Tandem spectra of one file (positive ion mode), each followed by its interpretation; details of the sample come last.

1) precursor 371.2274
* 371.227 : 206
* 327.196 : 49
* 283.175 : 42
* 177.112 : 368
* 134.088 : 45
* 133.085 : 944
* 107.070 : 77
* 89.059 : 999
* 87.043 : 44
Ion formula C16H35O9+; adduct and structure open. Confidence 0.99. Elutes at 32 s.
Annotated peaks: 89.059 C4H9O2+ | 107.070 C4H11O3+ | 133.085 C6H13O3+ | 177.112 C8H17O4+ (loss of C8H18O5) | 283.175 C12H27O7+ (loss of C4H8O2) | 371.227 C16H35O9+ precursor

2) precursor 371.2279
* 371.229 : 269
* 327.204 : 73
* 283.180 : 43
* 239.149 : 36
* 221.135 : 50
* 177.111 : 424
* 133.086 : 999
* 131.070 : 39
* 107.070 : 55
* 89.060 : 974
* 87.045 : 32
Ion formula C16H35O9+; adduct and structure open. Confidence 0.99. Elutes at 33 s.
Annotated peaks: 89.060 C4H9O2+ | 107.070 C4H11O3+ | 133.086 C6H13O3+ | 177.111 C8H17O4+ (loss of C8H18O5) | 371.229 C16H35O9+ precursor

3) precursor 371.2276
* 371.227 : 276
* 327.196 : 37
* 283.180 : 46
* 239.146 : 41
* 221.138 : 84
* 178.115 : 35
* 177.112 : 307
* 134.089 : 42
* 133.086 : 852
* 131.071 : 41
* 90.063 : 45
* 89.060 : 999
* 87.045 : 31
C16H34O9, seen as [M+H]+; assigned to Octaethylene glycol, OCCOCCOCCOCCOCCOCCOCCOCCO. Confidence 0.90. Elutes at 34 s.
Annotated peaks: 89.060 C4H9O2+ from *CCOCCO | 131.071 C6H11O3+ | 133.086 C6H13O3+ from *CCOCCOCCO | 177.112 C8H17O4+ from *CCOCCOCCOCCO | 221.138 C10H21O5+ from *CCOCCOCCOCCOCCO | 371.227 C16H35O9+ precursor
Chance of each structure for C16H34O9 [M+H]+: 0.90 Octaethylene glycol, OCCOCCOCCOCCOCCOCCOCCOCCO | 0.10 not listed

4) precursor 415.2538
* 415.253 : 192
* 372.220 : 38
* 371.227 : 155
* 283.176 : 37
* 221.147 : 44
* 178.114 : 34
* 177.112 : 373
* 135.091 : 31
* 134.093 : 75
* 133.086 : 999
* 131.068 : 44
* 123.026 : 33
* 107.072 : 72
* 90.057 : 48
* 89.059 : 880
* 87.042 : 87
Level 3: C18H38O10 | [M+H]+ | Nonaethylene glycol or isomer | O(CCOCCOCCO)CCOCCOCCOCCOCCOCCO. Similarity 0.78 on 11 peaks. Elutes at 35 s.
Annotated peaks: 89.059 C4H9O2+ | 133.086 C6H13O3+ | 177.112 C8H17O4+ | 283.176 C12H27O7+ (loss of C6H12O3) | 371.227 C16H35O9+ (loss of C2H4O)

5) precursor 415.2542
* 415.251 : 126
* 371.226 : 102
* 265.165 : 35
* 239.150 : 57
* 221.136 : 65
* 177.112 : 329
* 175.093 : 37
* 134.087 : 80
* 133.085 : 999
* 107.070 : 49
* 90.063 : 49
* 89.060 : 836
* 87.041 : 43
Level 2: Nonaethylene glycol | C18H38O10 | [M+H]+ | OCCOCCOCCOCCOCCOCCOCCOCCOCCO. Elutes at 36 s.
Annotated peaks: 89.060 C4H9O2+ from *CCOCCO | 107.070 C4H11O3+ from *OCCOCCO | 133.085 C6H13O3+ from *CCOCCOCCO | 177.112 C8H17O4+ from *CCOCCOCCOCCO | 239.150 C10H23O6+ from *OCCOCCOCCOCCOCCO | 265.165 C12H25O6+ from *CCOCCOCCOCCOCCOCCO | 371.226 C16H35O9+ (loss of C2H4O) | 415.251 C18H39O10+ precursor

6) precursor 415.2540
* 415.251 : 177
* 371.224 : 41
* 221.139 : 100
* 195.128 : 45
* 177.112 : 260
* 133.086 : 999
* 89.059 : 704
Neutral formula C18H38O10 ([M+H]+); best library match Nonaethylene glycol, SMILES C(COCCOCCOCCOCCO)OCCOCCOCCOCCO. Elutes at 37 s.
Annotated peaks: 89.059 C4H9O2+ from *CCOCCO | 133.086 C6H13O3+ from *CCOCCOCCO | 177.112 C8H17O4+ from *CCOCCOCCOCCO | 221.139 C10H21O5+ from *CCOCCOCCOCCOCCO | 371.224 C16H35O9+ (loss of C2H4O) | 415.251 C18H39O10+ precursor

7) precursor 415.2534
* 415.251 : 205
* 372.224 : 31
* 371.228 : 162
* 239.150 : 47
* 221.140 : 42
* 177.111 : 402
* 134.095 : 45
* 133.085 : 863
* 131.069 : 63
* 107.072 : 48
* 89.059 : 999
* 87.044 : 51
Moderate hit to Nonaethylene glycol, OCCOCCOCCOCCOCCOCCOCCOCCOCCO; C18H38O10 as [M+H]+. The formula is firmer than the structure. Elutes at 38 s.
Annotated peaks: 87.044 C4H7O2+ | 89.059 C4H9O2+ | 133.085 C6H13O3+ | 177.111 C8H17O4+ | 239.150 C10H23O6+ (loss of C8H16O4) | 371.228 C16H35O9+ (loss of C2H4O) | 415.251 C18H39O10+ precursor

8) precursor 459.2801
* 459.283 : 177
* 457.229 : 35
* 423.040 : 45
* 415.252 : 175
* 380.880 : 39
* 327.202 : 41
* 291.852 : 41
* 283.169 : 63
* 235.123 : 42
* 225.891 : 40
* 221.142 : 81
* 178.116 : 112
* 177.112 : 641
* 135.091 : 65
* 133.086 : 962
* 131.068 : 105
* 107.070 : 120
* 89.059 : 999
[M+H]+ of C20H42O11. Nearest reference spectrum decaethylene glycol, O(CCOCCOCCO)CCOCCOCCOCCOCCOCCOCCO; the fit is partial, so an isomer is as likely. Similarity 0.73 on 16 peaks. Elutes at 44 s.
Annotated peaks: 89.059 C4H9O2+ | 107.070 C4H11O3+ | 133.086 C6H13O3+ | 177.112 C8H17O4+ | 327.202 C14H31O8+ (loss of C6H12O3) | 415.252 C18H39O10+ (loss of C2H4O) | 459.283 C20H43O11+ precursor

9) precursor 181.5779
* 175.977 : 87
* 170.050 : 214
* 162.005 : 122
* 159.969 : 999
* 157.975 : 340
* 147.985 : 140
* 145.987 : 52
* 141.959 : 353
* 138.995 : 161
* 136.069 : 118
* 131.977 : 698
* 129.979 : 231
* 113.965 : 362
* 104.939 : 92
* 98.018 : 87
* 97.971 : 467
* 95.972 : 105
Unknown. Elutes at 48 s.

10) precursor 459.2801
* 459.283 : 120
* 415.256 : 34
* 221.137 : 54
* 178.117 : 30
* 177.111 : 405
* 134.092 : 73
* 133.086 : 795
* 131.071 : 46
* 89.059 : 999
Level 3: C20H42O11 | [M+H]+ | decaethylene glycol or isomer | OCCOCCOCCOCCOCCOCCOCCOCCOCCOCCO. Elutes at 64 s.
Annotated peaks: 89.059 C4H9O2+ | 133.086 C6H13O3+ | 177.111 C8H17O4+ | 221.137 C10H21O5+ | 459.283 C20H43O11+ precursor

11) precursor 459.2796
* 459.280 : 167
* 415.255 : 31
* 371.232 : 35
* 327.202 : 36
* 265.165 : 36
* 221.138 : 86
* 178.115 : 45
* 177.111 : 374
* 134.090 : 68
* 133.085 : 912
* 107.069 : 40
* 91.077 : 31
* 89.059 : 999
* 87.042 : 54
C20H42O11, [M+H]+: decaethylene glycol or an isomer (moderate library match). OCCOCCOCCOCCOCCOCCOCCOCCOCCOCCO. Elutes at 65 s.
Annotated peaks: 89.059 C4H9O2+ | 107.069 C4H11O3+ | 133.085 C6H13O3+ | 177.111 C8H17O4+ | 221.138 C10H21O5+ | 265.165 C12H25O6+ (loss of C8H18O5) | 327.202 C14H31O8+ (loss of C6H12O3) | 415.255 C18H39O10+ (loss of C2H4O) | 459.280 C20H43O11+ precursor

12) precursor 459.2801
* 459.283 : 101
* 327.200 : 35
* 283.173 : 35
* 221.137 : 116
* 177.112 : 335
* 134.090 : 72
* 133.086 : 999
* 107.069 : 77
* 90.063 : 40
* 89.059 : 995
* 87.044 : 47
Tentative: decaethylene glycol (C20H42O11, [M+H]+), OCCOCCOCCOCCOCCOCCOCCOCCOCCOCCO, or a close isomer. Elutes at 66 s.
Annotated peaks: 87.044 C4H7O2+ | 89.059 C4H9O2+ | 107.069 C4H11O3+ | 133.086 C6H13O3+ | 177.112 C8H17O4+ | 221.137 C10H21O5+ | 283.173 C12H27O7+ (loss of C8H16O4) | 327.200 C14H31O8+ (loss of C6H12O3) | 459.283 C20H43O11+ precursor

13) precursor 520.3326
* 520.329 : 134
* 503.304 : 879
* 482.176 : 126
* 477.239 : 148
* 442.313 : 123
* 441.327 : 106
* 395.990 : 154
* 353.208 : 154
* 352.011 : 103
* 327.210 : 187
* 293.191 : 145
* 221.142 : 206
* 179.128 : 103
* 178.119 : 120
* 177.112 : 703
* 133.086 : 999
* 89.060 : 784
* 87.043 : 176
Ion formula C22H50NO12+; adduct and structure open. Confidence 1.00. Elutes at 71 s.
Annotated peaks: 89.060 C4H9O2+ | 133.086 C6H13O3+ | 177.112 C8H17O4+ | 179.128 C8H19O4+ | 221.142 C13H19NO2+• | 503.304 C22H47O12+ (loss of NH3) | 520.329 C22H50NO12+ precursor

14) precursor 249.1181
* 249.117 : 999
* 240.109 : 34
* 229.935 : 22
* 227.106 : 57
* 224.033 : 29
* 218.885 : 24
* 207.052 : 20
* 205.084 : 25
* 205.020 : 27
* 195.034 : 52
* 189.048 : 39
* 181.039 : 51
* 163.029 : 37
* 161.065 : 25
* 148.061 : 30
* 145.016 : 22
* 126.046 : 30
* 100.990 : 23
No annotation. Elutes at 78 s.

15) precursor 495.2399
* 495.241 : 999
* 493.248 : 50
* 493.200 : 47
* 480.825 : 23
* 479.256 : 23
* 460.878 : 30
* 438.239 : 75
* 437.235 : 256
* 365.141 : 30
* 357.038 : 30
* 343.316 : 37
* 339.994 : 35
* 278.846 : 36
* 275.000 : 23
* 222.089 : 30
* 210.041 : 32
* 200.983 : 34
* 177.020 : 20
Unknown. Elutes at 83 s.

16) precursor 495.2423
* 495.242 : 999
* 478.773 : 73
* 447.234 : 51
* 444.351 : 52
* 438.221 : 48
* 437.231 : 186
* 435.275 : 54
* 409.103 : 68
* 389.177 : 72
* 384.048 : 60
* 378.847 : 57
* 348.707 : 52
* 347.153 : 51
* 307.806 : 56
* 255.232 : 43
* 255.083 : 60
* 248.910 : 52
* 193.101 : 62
No annotation. Elutes at 86 s.

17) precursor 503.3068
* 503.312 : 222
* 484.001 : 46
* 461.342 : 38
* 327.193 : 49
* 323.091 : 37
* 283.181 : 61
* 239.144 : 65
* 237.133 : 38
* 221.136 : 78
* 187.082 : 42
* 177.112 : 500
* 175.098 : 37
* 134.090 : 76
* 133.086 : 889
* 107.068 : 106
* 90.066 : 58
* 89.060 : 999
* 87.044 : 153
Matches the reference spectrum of undecaethylene glycol. Formula C22H46O12, ion [M+H]+, structure OCCOCCOCCOCCOCCOCCOCCOCCOCCOCCOCCO. No standard was run, so an isomer is possible. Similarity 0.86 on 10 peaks. Elutes at 91 s.
Annotated peaks: 87.044 C4H7O2+ | 89.060 C4H9O2+ from *CCOCCO | 133.086 C6H13O3+ from *CCOCCOCCO | 177.112 C8H17O4+ from *CCOCCOCCOCCO

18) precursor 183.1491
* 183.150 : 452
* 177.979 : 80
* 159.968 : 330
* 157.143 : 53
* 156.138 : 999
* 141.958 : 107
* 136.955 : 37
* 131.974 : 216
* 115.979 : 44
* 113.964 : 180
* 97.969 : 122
C10H19N2O+; most likely C10H18N2O as [M+H]+. No structure assigned. Confidence 0.92. Elutes at 95 s.
Annotated peaks: 156.138 C9H18NO+ (loss of HCN) | 183.150 C10H19N2O+ precursor

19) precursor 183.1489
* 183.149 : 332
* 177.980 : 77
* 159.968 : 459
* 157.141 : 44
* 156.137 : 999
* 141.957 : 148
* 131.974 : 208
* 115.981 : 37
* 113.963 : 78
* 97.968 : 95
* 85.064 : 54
C10H19N2O+; most likely C10H18N2O as [M+H]+. No structure assigned. Confidence 0.92. Elutes at 97 s.
Annotated peaks: 85.064 C5H9O+ (loss of C5H10N2) | 156.137 C9H18NO+ (loss of HCN) | 183.149 C10H19N2O+ precursor

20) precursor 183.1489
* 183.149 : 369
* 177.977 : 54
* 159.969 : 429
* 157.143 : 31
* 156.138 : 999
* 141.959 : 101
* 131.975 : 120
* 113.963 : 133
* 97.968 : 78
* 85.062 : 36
C10H19N2O+; most likely C10H18N2O as [M+H]+. No structure assigned. Confidence 0.92. Elutes at 98 s.
Annotated peaks: 156.138 C9H18NO+ (loss of HCN) | 183.149 C10H19N2O+ precursor

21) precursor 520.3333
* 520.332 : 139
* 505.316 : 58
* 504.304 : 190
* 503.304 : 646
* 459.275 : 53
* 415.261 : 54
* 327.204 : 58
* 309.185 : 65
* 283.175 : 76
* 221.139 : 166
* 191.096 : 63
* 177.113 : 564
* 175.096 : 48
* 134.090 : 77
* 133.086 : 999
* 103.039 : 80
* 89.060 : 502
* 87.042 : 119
Formula C22H46O12, ion [M+NH4]+. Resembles undecaethylene glycol (OCCOCCOCCOCCOCCOCCOCCOCCOCCOCCOCCO) but not peak for peak; possibly an isomer. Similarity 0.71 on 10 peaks. Elutes at 99 s.
Annotated peaks: 89.060 C4H9O2+ | 133.086 C6H13O3+ | 175.096 C8H15O4+ | 177.113 C8H17O4+ | 221.139 C10H21O5+ | 503.304 C22H47O12+ (loss of NH3) | 520.332 C22H50NO12+ precursor

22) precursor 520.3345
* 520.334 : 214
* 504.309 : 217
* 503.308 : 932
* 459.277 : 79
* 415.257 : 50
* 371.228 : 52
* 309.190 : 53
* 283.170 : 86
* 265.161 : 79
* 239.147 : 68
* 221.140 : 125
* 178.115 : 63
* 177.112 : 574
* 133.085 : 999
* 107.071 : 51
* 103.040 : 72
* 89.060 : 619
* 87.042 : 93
C22H46O12, [M+NH4]+: undecaethylene glycol or an isomer (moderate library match). OCCOCCOCCOCCOCCOCCOCCOCCOCCOCCOCCO. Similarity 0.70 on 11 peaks. Elutes at 101 s.
Annotated peaks: 89.060 C4H9O2+ | 133.085 C6H13O3+ | 177.112 C8H17O4+ | 221.140 C13H19NO2+• | 503.308 C22H47O12+ (loss of NH3) | 520.334 C22H50NO12+ precursor

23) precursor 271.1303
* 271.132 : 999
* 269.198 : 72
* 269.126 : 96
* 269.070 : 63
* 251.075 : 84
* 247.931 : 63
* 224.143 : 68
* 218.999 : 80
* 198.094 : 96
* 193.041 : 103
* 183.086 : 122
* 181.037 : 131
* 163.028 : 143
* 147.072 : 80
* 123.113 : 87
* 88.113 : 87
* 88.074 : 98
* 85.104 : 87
No annotation. Elutes at 104 s.

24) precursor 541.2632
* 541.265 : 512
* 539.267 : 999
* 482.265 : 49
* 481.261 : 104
Unassigned. Elutes at 110 s.

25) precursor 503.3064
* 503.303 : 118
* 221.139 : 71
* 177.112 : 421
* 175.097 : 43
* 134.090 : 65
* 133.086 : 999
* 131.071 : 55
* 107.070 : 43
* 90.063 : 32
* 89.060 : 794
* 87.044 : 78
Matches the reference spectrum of undecaethylene glycol. Formula C22H46O12, ion [M+H]+, structure OCCOCCOCCOCCOCCOCCOCCOCCOCCOCCOCCO. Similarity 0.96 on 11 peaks. Elutes at 110 s.
Annotated peaks: 87.044 C4H7O2+ | 89.060 C4H9O2+ from *CCOCCO | 107.070 C4H11O3+ from *OCCOCCO | 133.086 C6H13O3+ from *CCOCCOCCO | 175.097 C8H15O4+ | 177.112 C8H17O4+ from *CCOCCOCCOCCO | 221.139 C10H21O5+ from *CCOCCOCCOCCOCCO | 503.303 C22H47O12+ precursor

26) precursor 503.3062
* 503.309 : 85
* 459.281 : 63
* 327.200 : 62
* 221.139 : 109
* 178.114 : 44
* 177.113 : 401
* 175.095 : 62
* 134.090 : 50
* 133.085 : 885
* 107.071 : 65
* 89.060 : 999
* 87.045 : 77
Putatively undecaethylene glycol (C22H46O12, [M+H]+): OCCOCCOCCOCCOCCOCCOCCOCCOCCOCCOCCO. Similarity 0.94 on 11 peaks. Elutes at 111 s.
Annotated peaks: 89.060 C4H9O2+ from *CCOCCO | 107.071 C4H11O3+ from *OCCOCCO | 133.085 C6H13O3+ from *CCOCCOCCO | 221.139 C10H21O5+ from *CCOCCOCCOCCOCCO | 327.200 C14H31O8+ from *OCCOCCOCCOCCOCCOCCOCCO | 459.281 C20H43O11+ (loss of C2H4O) | 503.309 C22H47O12+ precursor

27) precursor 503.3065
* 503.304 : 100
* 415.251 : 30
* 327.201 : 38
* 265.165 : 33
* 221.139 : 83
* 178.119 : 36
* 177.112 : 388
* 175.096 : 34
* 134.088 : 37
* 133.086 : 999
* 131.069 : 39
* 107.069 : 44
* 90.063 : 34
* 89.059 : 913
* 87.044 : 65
[M+H]+, C22H46O12, OCCOCCOCCOCCOCCOCCOCCOCCOCCOCCOCCO, undecaethylene glycol [level 2] Regioisomers cannot be ruled out by MS2. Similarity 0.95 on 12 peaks. Elutes at 112 s.
Annotated peaks: 87.044 C4H7O2+ | 89.059 C4H9O2+ from *CCOCCO | 107.069 C4H11O3+ from *OCCOCCO | 131.069 C6H11O3+ | 133.086 C6H13O3+ from *CCOCCOCCO | 175.096 C8H15O4+ | 177.112 C8H17O4+ from *CCOCCOCCOCCO | 221.139 C10H21O5+ from *CCOCCOCCOCCOCCO | 265.165 C12H25O6+ from *CCOCCOCCOCCOCCOCCO | 327.201 C14H31O8+ from *OCCOCCOCCOCCOCCOCCOCCO | 503.304 C22H47O12+ precursor

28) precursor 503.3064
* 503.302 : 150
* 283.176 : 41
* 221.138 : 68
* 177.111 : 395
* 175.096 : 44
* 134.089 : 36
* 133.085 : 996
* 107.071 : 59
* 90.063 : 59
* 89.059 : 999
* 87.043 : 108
[M+H]+ of undecaethylene glycol (C22H46O12); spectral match. C(COCCOCCOCCOCCOCCOCCOCCOCCO)OCCOCCO. Elutes at 113 s.
Annotated peaks: 87.043 C4H7O2+ | 89.059 C4H9O2+ from *CCOCCO | 107.071 C4H11O3+ from *OCCOCCO | 133.085 C6H13O3+ from *CCOCCOCCO | 175.096 C8H15O4+ | 177.111 C8H17O4+ from *CCOCCOCCOCCO | 221.138 C10H21O5+ from *CCOCCOCCOCCOCCO | 283.176 C12H27O7+ from *OCCOCCOCCOCCOCCOCCO | 503.302 C22H47O12+ precursor

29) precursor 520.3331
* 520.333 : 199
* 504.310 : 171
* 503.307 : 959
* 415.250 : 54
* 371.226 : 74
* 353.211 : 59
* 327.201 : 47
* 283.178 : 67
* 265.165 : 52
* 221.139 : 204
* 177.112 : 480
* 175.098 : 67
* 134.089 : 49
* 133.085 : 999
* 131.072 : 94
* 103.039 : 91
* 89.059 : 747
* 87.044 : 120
C22H46O12, [M+NH4]+: undecaethylene glycol or an isomer (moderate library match). OCCOCCOCCOCCOCCOCCOCCOCCOCCOCCOCCO. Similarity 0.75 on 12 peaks. Elutes at 113 s.
Annotated peaks: 87.044 C4H7O2+ | 89.059 C4H9O2+ | 133.085 C6H13O3+ | 177.112 C8H17O4+ | 221.139 C10H21O5+ | 503.307 C22H47O12+ (loss of NH3) | 520.333 C22H50NO12+ precursor

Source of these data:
Organism: Homo sapiens
MS platform: maXis
Sample metadata: method: RP C18 LC-MS/MS positive, maXis qTOF; material: feces (swab extract); extract: 90% ethanol
Data set: AMG 500 antibiotics 09222016
